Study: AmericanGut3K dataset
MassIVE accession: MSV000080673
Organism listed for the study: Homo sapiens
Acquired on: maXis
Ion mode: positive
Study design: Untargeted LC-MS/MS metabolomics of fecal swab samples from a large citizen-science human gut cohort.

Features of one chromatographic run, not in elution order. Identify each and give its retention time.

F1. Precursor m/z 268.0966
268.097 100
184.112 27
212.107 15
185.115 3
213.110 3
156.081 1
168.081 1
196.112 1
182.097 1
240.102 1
Composition C16H14NO3+; not identified further. Likely class: Coumarins and derivatives. May be an in-source fragment. tR 5.0 min.

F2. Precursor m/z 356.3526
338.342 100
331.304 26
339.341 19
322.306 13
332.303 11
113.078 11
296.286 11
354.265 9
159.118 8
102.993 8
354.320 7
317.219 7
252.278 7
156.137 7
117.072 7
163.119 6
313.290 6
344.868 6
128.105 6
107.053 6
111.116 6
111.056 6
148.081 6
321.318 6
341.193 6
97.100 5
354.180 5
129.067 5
Assigned ions: 338.342 C22H44NO+, 111.116 C8H15+, 97.100 C7H13+. Composition C22H46NO2+; not identified further. tR 7.1 min.

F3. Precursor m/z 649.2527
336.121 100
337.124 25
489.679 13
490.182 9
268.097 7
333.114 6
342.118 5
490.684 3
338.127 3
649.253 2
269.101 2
Composition C36H38N2NaO8+; not identified further. tR 5.0 min.

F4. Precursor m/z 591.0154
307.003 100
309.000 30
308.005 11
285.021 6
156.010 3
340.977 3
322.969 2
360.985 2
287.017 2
Composition C20H18Cl2N8NaO4S2+; not identified further. Likely class: Benzene and substituted derivatives. tR 2.8 min.

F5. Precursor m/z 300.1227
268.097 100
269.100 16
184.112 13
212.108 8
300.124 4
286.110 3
C17H18NO4+; most likely C17H17NO4 as [M+H]+. No structure assigned. Likely class: Coumarins and derivatives. tR 4.6 min.
Structure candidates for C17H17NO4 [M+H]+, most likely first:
COC(=O)c1cc2cc3c4c(c2oc1=O)CCCN4CCC3 (in silico) (20%)
none of these (80%)

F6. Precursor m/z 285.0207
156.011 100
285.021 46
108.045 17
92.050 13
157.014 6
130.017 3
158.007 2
[M+H]+ of C10H9ClN4O2S: Sulfachloropyridazine, Nc1ccc(S(=O)(=O)Nc2ccc(Cl)nn2)cc1. Likely class: Benzene and substituted derivatives. tR 2.8 min.
Structure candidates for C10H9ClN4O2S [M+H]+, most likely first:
Sulfachloropyridazine, Nc1ccc(S(=O)(=O)Nc2ccc(Cl)nn2)cc1 (91%)
Sulfaclozine, Nc1ccc(S(=O)(=O)Nc2cncc(Cl)n2)cc1 (4%)
none of these (5%)

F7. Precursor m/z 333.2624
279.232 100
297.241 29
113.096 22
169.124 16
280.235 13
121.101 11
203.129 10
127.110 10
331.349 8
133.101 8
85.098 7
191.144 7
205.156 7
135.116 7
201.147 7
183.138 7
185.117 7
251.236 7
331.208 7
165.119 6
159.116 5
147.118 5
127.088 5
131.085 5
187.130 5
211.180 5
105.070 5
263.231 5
Main product ions: 297.241 C18H33O3+, 279.232 C18H31O2+, 121.101 C9H13+, 113.096 C7H13O+. C18H37O5+; most likely C18H36O5 as [M+H]+. No structure assigned. Likely class: Fatty Acyls. tR 4.7 min.
Structure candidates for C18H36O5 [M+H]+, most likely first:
10,11,12-trihydroxyoctadecanoic acid, CCCCCCC(O)C(O)C(O)CCCCCCCCC(=O)O (9%)
9,11,12-trihydroxyoctadecanoic acid, CCCCCCC(O)C(O)CC(O)CCCCCCCC(=O)O (4%)
9,10,12-trihydroxyoctadecanoic acid, CCCCCCC(O)CC(O)C(O)CCCCCCCC(=O)O (4%)
Isophloionolic acid, O=C(O)CCCCCCCC(O)C(O)CCCCCCCCO (3%)
none of these (80%)

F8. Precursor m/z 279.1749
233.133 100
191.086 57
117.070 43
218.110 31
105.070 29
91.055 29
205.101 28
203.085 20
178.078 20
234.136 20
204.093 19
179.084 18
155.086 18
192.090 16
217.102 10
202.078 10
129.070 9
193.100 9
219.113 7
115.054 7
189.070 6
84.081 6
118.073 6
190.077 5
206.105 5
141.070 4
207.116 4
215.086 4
Main product ions: 233.133 C18H17+, 191.086 C15H11+. Best ion formula, uncertain: C20H23O+. tR 4.4 min.
